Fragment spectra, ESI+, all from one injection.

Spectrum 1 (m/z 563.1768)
119.0467, 49
147.0453, 183 "C9H7O2+"
175.0389, 373 "C10H7O3+"
177.0498, 59
177.0684, 46 "C14H9+"
207.0656, 1000 "C11H11O4+"
208.0691, 133
209.0696, 64
255.0637, 48 "C15H11O4+"
337.1046, 62 "C20H17O5+"
351.1085, 80 "C17H19O8+"
359.2235, 116
369.1149, 177
370.1388, 41
Result: Ion C27H31O13+, likely [M+H]+ of C27H30O13; structure open. Elutes at 204 s.

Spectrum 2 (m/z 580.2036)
119.0509, 54
145.0540, 69
159.1169, 66 "C12H15+"
175.0408, 155
177.0571, 95
179.0682, 62
197.1573, 66
207.0653, 1000 "C11H11O4+"
208.0668, 97
225.0788, 61
249.0809, 47
331.0778, 242 "C17H15O7+"
332.0745, 48 "C16H14NO7+"
339.1081, 80 "C16H19O8+"
359.2205, 87 "C22H31O4+"
360.2230, 55
369.1209, 178
479.2331, 52
Result: Ion C27H34NO13+, likely [M+NH4]+ of C27H30O13; structure open. Elutes at 205 s.

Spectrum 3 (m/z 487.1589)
201.0537, 90 "C12H9O3+"
205.0664, 84 "C15H9O+"
222.0672, 45
233.0599, 111 "C16H9O2+"
237.0916, 58 "C16H13O2+"
250.0632, 67
265.0873, 184 "C17H13O3+"
266.0904, 61
292.0746, 53
293.0794, 181 "C18H13O4+"
294.0856, 53
297.1118, 43 "C18H17O4+"
307.0968, 222 "C19H15O4+"
308.1024, 56
325.1074, 1000 "C19H17O5+"
326.1114, 163
469.1458, 95 "C25H25O9+"
487.1600, 259 "precursor"
Result: Composition C25H27O10+; not identified further. Elutes at 212 s.

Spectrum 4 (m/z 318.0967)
150.0644, 84
165.0628, 28
186.0506, 51
199.1609, 25
228.0708, 44
229.0701, 109 "C10H13O6+"
257.0710, 302
260.0556, 28 "C13H10NO5+"
273.0718, 41
274.0682, 46 "C14H12NO5+"
275.0728, 34
285.0641, 397
291.0980, 24
302.0645, 26 "C15H12NO6+"
302.2864, 29
303.0722, 171
316.0871, 27
318.0992, 1000 "precursor"
Result: Ion C16H16NO6+, likely [M+H]+ of C16H15NO6; structure open. Likely class: Quinolines and derivatives. Elutes at 263 s.

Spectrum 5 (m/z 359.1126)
162.0735, 12
198.9925, 13
240.0615, 16
254.0578, 15
276.9381, 15
280.8849, 17
286.0545, 23
298.0823, 116
299.0501, 19
299.0836, 26
303.0517, 13 "C15H11O7+"
315.0875, 21 "C17H15O6+"
326.0788, 142
327.0790, 23
329.0630, 19 "C17H13O7+"
343.0826, 65 "C18H15O7+"
344.0896, 94
359.1121, 1000 "precursor"
Result: Ion C19H19O7+, likely [M+H]+ of C19H18O7; structure open. Likely class: Flavonoids. Elutes at 338 s.
Chance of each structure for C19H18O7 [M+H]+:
  24% COc1cc(OC)c2c(=O)c(O)c(-c3ccc(OC)c(OC)c3)oc2c1
  5% 8-hydroxy-3-methoxy-2-(3,4,5-trimethoxyphenyl)chromen-4-one, COc1cc(-c2oc3c(O)cccc3c(=O)c2OC)cc(OC)c1OC
  71% something else

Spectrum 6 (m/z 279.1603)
83.0828, 70
143.9962, 57
149.0227, 1000 "C8H5O3+"
150.0271, 104
151.1119, 50 "C10H15O+"
176.0443, 91
213.9206, 104
218.1333, 57
230.0681, 52
233.9379, 125
262.1590, 55
Result: Ion C16H23O4+, likely [M+H]+ of C16H22O4; structure open. Likely class: Benzene and substituted derivatives. Elutes at 465 s.
Chance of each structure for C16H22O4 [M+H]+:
  16% Dibutyl phthalate, CCCCOC(=O)c1ccccc1C(=O)OCCCC
  3% Diisobutyl phthalate, CC(C)COC(=O)c1ccccc1C(=O)OCC(C)C
  3% Octyl hydrogen phthalate, CCCCCCCCOC(=O)c1ccccc1C(=O)O
  78% something else

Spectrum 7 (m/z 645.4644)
98.9843, 1000 "H4O4P+"
113.1323, 236 "C8H17+"
116.9928, 59
136.9280, 50
211.1125, 75 "C15H15O+"
300.9535, 48
323.2322, 139 "C16H36O4P+"
324.2338, 61
359.1137, 45
411.1119, 42
569.1955, 48
581.1205, 41
587.2484, 44
613.4495, 42
Result: Composition C32H71O8P2+; not identified further. Elutes at 467 s.
Chance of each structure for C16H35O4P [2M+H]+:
  25% Bis(2-ethylhexyl) phosphate, CCCCC(CC)COP(=O)(O)OCC(CC)CCCC
  4% bis(6-methylheptyl) hydrogen phosphate, CC(C)CCCCCOP(=O)(O)OCCCCCC(C)C
  71% something else

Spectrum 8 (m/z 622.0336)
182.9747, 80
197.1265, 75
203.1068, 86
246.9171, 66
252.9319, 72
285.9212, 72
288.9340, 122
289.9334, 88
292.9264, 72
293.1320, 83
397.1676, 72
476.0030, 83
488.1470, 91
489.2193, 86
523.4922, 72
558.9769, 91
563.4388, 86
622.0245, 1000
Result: Unassigned. Elutes at 520 s.

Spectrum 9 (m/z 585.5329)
134.1029, 49
158.1061, 55
181.0997, 44
183.1174, 45 "C14H15+"
190.1346, 41
252.1918, 45 "C13H27NNaO2+"
283.2051, 57
304.2641, 1000 "C20H34NO+"
305.2218, 52
305.2435, 52 "C18H34NaO2+"
305.2705, 148
334.0056, 54
356.2426, 52
500.8348, 52
581.3698, 52
583.3776, 73
583.4182, 122
Result: Composition C36H70N2NaO2+; not identified further. Another ion of the same compound would help confirm this. Elutes at 566 s.

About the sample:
Source: Citrus sinensis
Mass spectrometer: maXis 4G
Preparation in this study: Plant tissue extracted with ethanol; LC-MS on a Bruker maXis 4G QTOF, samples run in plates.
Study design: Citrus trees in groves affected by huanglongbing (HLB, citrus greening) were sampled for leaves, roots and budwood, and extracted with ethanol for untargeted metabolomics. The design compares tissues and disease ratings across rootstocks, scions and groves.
Health: Sick
Hlb disease rating: 3.5
Genotype: rootstock: Swingle
Strain: Hamlin
Material: Budwood
Dataset: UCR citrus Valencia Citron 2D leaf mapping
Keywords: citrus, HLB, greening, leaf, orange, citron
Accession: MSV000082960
